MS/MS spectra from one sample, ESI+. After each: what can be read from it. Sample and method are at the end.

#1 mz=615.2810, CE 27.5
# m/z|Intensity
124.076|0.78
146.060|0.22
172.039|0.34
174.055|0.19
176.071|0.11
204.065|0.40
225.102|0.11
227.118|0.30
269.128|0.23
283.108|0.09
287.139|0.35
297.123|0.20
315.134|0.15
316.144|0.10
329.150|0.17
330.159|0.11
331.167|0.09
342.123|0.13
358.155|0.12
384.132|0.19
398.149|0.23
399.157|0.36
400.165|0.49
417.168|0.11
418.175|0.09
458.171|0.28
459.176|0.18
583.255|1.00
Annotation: Likely formula C34H38N4O7 ([M+H]+, ion C34H39N4O7+). Likely class: Tetrapyrroles and derivatives. Estimated probability 0.99.
Annotated peaks: 124.076 = C7H10NO+; 146.060 = C9H8NO+; 172.039 = C10H6NO2+; 174.055 = C10H8NO2+; 176.071 = C10H10NO2+; 204.065 = C11H10NO3+; 225.102 = C14H13N2O+; 227.118 = C14H15N2O+; 269.128 = C16H17N2O2+; 283.108 = C16H15N2O3+; 287.139 = C16H19N2O3+; 297.123 = C17H17N2O3+; 315.134 = C17H19N2O4+; 316.144 = C20H18N3O+; 329.150 = C18H21N2O4+; 330.159 = C21H20N3O+; 342.123 = C21H16N3O2+; 358.155 = C22H20N3O2+; 384.132 = C23H18N3O3+; 398.149 = C24H20N3O3+; 399.157 = C24H21N3O3+•; 400.165 = C24H22N3O3+; 418.175 = C24H24N3O4+; 458.171 = C26H24N3O5+; 583.255 = C33H35N4O6+ (loss of CH4O)

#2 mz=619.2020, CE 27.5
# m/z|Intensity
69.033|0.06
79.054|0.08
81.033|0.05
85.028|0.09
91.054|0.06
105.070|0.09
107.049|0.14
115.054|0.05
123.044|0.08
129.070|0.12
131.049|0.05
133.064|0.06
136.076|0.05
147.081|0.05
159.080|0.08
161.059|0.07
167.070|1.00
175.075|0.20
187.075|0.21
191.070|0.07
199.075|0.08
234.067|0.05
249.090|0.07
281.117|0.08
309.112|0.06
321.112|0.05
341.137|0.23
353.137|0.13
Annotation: The ion is C30H35O14+. Likely class: 2-arylbenzofuran flavonoids. Estimated probability 0.98.
Annotated peaks: 69.033 = C4H5O+; 79.054 = C6H7+; 81.033 = C5H5O+; 85.028 = C4H5O2+; 91.054 = C7H7+; 105.070 = C8H9+; 107.049 = C7H7O+; 115.054 = C9H7+; 123.044 = C7H7O2+; 129.070 = C10H9+; 131.049 = C9H7O+; 133.064 = C9H9O+; 147.081 = C10H11O+; 159.080 = C11H11O+; 161.059 = C10H9O2+; 167.070 = C9H11O3+; 175.075 = C11H11O2+; 187.075 = C12H11O2+; 191.070 = C11H11O3+; 199.075 = C13H11O2+; 249.090 = C17H13O2+; 281.117 = C18H17O3+; 309.112 = C19H17O4+; 321.112 = C20H17O4+; 341.137 = C20H21O5+; 353.137 = C21H21O5+

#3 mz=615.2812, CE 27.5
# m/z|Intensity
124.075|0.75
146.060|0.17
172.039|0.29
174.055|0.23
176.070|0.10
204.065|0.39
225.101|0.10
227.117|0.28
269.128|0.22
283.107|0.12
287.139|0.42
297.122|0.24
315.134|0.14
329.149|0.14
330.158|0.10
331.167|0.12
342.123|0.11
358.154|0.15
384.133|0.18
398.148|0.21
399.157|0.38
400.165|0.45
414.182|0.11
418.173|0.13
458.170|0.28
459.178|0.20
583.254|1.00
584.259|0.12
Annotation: Likely formula C34H38N4O7 ([M+H]+, ion C34H39N4O7+). Likely class: Tetrapyrroles and derivatives. Estimated probability 0.99.
Annotated peaks: 124.075 = C7H10NO+; 146.060 = C9H8NO+; 172.039 = C10H6NO2+; 174.055 = C10H8NO2+; 176.070 = C10H10NO2+; 204.065 = C11H10NO3+; 225.101 = C14H13N2O+; 227.117 = C14H15N2O+; 269.128 = C16H17N2O2+; 283.107 = C16H15N2O3+; 287.139 = C16H19N2O3+; 297.122 = C17H17N2O3+; 315.134 = C17H19N2O4+; 329.149 = C18H21N2O4+; 330.158 = C18H22N2O4+•; 331.167 = C21H21N3O+•; 342.123 = C21H16N3O2+; 358.154 = C22H20N3O2+; 384.133 = C23H18N3O3+; 398.148 = C24H20N3O3+; 399.157 = C24H21N3O3+•; 400.165 = C24H22N3O3+; 418.173 = C21H26N2O7+•; 458.170 = C26H24N3O5+; 583.254 = C33H35N4O6+ (loss of CH4O)

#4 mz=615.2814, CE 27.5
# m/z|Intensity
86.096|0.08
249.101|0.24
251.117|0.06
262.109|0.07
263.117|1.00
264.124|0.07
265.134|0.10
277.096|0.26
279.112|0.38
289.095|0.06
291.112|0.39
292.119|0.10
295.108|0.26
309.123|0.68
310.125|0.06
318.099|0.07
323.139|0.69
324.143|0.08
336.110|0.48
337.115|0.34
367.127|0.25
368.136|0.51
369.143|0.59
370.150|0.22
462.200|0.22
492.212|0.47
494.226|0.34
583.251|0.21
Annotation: No annotation.

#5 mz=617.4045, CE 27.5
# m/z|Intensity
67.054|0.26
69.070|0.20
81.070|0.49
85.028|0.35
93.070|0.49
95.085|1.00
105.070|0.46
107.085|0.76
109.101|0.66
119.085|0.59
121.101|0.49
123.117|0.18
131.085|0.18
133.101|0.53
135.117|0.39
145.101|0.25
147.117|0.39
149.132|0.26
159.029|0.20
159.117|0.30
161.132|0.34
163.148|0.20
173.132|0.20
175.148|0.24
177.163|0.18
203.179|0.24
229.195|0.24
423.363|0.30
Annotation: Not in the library, but it fragments like a known compound (CC(=O)OCC1(C)C(OC(C)=O)CCC2(C)CC3CCC4C(=CC(=O)C5C(C)(C)C(OC(C)=O)CCC45C)CC3(C)CC21) offset by +18.0106 = +H2O. Ion formula C36H57O8+. Suggests water added: a hydrated form, or a less dehydrated ion of the same compound.
Annotated peaks: 81.070 = C6H9+; 85.028 = C4H5O2+; 93.070 = C7H9+; 95.085 = C7H11+; 105.070 = C8H9+; 107.085 = C8H11+; 109.101 = C8H13+; 119.085 = C9H11+; 121.101 = C9H13+; 123.117 = C9H15+; 131.085 = C10H11+; 133.101 = C10H13+; 135.117 = C10H15+; 145.101 = C11H13+; 147.117 = C11H15+; 149.132 = C11H17+; 159.029 = C6H7O5+; 159.117 = C12H15+; 161.132 = C12H17+; 163.148 = C12H19+; 173.132 = C13H17+; 175.148 = C13H19+; 177.163 = C13H21+; 203.179 = C15H23+; 229.195 = C17H25+; 423.363 = C30H47O+

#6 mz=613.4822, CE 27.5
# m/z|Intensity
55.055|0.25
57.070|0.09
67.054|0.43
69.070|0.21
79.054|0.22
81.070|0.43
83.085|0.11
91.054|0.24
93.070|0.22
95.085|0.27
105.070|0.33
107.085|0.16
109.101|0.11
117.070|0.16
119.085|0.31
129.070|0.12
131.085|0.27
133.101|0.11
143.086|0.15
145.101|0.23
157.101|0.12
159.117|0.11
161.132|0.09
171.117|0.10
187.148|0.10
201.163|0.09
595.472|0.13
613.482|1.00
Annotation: Likely formula C39H64O5 ([M+H]+, ion C39H65O5+). Estimated probability 0.95.
Annotated peaks: 55.055 = C4H7+; 57.070 = C4H9+; 67.054 = C5H7+; 69.070 = C5H9+; 79.054 = C6H7+; 81.070 = C6H9+; 83.085 = C6H11+; 91.054 = C7H7+; 93.070 = C7H9+; 95.085 = C7H11+; 105.070 = C8H9+; 107.085 = C8H11+; 109.101 = C8H13+; 117.070 = C9H9+; 119.085 = C9H11+; 129.070 = C10H9+; 131.085 = C10H11+; 133.101 = C10H13+; 143.086 = C11H11+; 145.101 = C11H13+; 157.101 = C12H13+; 159.117 = C12H15+; 161.132 = C12H17+; 171.117 = C13H15+; 187.148 = C14H19+; 201.163 = C15H21+; 595.472 = C39H63O4+ (loss of H2O); 613.482 = C39H65O5+ precursor

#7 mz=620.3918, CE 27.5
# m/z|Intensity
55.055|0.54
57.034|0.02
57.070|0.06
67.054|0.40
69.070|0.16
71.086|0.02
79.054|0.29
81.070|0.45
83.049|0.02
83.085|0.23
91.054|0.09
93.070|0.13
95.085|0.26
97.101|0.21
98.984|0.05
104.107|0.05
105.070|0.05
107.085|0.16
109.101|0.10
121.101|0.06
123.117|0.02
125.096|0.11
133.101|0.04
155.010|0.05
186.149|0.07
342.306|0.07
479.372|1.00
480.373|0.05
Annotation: The ion is C31H59NO9P+. Likely class: Glycerophospholipids. Estimated probability 0.99.
Annotated peaks: 55.055 = C4H7+; 57.070 = C4H9+; 67.054 = C5H7+; 69.070 = C5H9+; 79.054 = C6H7+; 81.070 = C6H9+; 83.085 = C6H11+; 91.054 = C7H7+; 93.070 = C7H9+; 95.085 = C7H11+; 97.101 = C7H13+; 98.984 = H4O4P+; 104.107 = C5H14NO+; 105.070 = C8H9+; 107.085 = C8H11+; 109.101 = C8H13+; 121.101 = C9H13+; 125.096 = C8H13O+; 133.101 = C10H13+; 155.010 = C3H8O5P+; 186.149 = C10H20NO2+; 479.372 = C29H51O5+

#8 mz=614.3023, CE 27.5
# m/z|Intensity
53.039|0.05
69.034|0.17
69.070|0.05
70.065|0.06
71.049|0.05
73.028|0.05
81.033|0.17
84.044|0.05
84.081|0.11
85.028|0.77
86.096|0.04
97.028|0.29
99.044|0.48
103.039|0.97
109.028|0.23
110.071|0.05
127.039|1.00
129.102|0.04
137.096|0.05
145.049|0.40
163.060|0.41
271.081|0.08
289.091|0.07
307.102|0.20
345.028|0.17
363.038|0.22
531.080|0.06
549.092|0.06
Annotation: Likely formula C26H44O15 ([M+NH4]+, ion C26H48NO15+). Estimated probability 0.95.
Annotated peaks: 53.039 = C4H5+; 69.034 = C4H5O+; 69.070 = C5H9+; 71.049 = C4H7O+; 73.028 = C3H5O2+; 81.033 = C5H5O+; 85.028 = C4H5O2+; 97.028 = C5H5O2+; 99.044 = C5H7O2+; 103.039 = C4H7O3+; 109.028 = C6H5O2+; 127.039 = C6H7O3+; 137.096 = C9H13O+; 145.049 = C6H9O4+; 163.060 = C6H11O5+; 271.081 = C12H15O7+; 289.091 = C12H17O8+; 307.102 = C12H19O9+; 345.028 = C9H13O14+

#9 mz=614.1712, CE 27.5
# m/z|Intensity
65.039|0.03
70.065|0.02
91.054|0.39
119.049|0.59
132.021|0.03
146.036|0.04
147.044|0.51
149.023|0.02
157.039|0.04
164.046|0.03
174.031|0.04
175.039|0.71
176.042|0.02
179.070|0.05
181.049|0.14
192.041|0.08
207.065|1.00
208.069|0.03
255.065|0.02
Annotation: The ion is C26H32NO16+. Estimated probability 0.94.
Annotated peaks: 91.054 = C7H7+; 119.049 = C8H7O+; 147.044 = C9H7O2+; 175.039 = C10H7O3+; 179.070 = C10H11O3+; 181.049 = C9H9O4+; 207.065 = C11H11O4+

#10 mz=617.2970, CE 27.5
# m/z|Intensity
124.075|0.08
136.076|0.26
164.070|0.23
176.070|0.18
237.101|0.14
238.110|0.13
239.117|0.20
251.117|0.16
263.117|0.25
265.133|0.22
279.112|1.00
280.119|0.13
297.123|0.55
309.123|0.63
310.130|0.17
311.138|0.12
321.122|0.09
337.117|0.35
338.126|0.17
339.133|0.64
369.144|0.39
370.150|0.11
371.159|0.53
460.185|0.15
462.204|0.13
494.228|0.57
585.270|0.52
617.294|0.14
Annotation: Likely formula C34H40N4O7 ([M+H]+, ion C34H41N4O7+). Likely class: Tetrapyrroles and derivatives. Estimated probability 0.98.
Possible structures for C34H40N4O7 [M+H]+ (probability): C=CC1=C(C)C(Cc2[nH]c(C3c4[nH]c(CC5NC(=O)C(C)=C5CC)c(C)c4C(=O)C3C(=O)OC)c(CCC(=O)O)c2C)NC1=O (in silico): 0.18; something else: 0.82
Annotated peaks: 124.075 = C7H10NO+; 136.076 = C8H10NO+; 164.070 = C9H10NO2+; 176.070 = C10H10NO2+; 237.101 = C15H13N2O+; 238.110 = C15H14N2O+•; 239.117 = C15H15N2O+; 251.117 = C16H15N2O+; 263.117 = C17H15N2O+; 265.133 = C17H17N2O+; 279.112 = C17H15N2O2+; 280.119 = C17H16N2O2+•; 297.123 = C17H17N2O3+; 309.123 = C18H17N2O3+; 310.130 = C18H18N2O3+•; 311.138 = C18H19N2O3+; 321.122 = C19H17N2O3+; 337.117 = C19H17N2O4+; 338.126 = C19H18N2O4+•; 339.133 = C19H19N2O4+; 369.144 = C20H21N2O5+; 371.159 = C20H23N2O5+; 460.185 = C26H26N3O5+; 462.204 = C31H28NO3+; 494.228 = C27H32N3O6+; 585.270 = C33H37N4O6+ (loss of CH4O); 617.294 = C34H41N4O7+ precursor

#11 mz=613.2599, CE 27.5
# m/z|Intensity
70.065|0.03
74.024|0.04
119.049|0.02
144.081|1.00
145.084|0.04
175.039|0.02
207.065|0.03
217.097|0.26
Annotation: Unassigned.

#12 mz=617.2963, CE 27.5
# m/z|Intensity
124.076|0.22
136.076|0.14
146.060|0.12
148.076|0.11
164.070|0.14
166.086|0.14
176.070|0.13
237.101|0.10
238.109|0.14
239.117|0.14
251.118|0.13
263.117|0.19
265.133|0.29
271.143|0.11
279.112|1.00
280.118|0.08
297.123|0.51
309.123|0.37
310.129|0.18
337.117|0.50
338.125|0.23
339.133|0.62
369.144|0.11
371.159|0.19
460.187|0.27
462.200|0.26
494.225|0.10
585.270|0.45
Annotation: Likely formula C34H40N4O7 ([M+H]+, ion C34H41N4O7+). Likely class: Tetrapyrroles and derivatives. Estimated probability 0.99.
Possible structures for C34H40N4O7 [M+H]+ (probability): C=CC1=C(C)C(Cc2[nH]c(C3c4[nH]c(CC5NC(=O)C(C)=C5CC)c(C)c4C(=O)C3C(=O)OC)c(CCC(=O)O)c2C)NC1=O (in silico): 0.18; something else: 0.82
Annotated peaks: 124.076 = C7H10NO+; 136.076 = C8H10NO+; 146.060 = C9H8NO+; 148.076 = C9H10NO+; 164.070 = C9H10NO2+; 166.086 = C9H12NO2+; 176.070 = C10H10NO2+; 237.101 = C15H13N2O+; 238.109 = C15H14N2O+•; 239.117 = C15H15N2O+; 251.118 = C16H15N2O+; 263.117 = C17H15N2O+; 265.133 = C17H17N2O+; 271.143 = C16H19N2O2+; 279.112 = C17H15N2O2+; 297.123 = C17H17N2O3+; 309.123 = C18H17N2O3+; 310.129 = C18H18N2O3+•; 337.117 = C19H17N2O4+; 338.125 = C19H18N2O4+•; 339.133 = C19H19N2O4+; 369.144 = C20H21N2O5+; 371.159 = C20H23N2O5+; 460.187 = C26H26N3O5+; 462.200 = C26H28N3O5+; 585.270 = C33H37N4O6+ (loss of CH4O)

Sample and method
Species named by the depositors: Glycine max
Acquired on: Q Exactive
Project: Reference metabolome of Glycine max, several tissues, redundant spectra removed
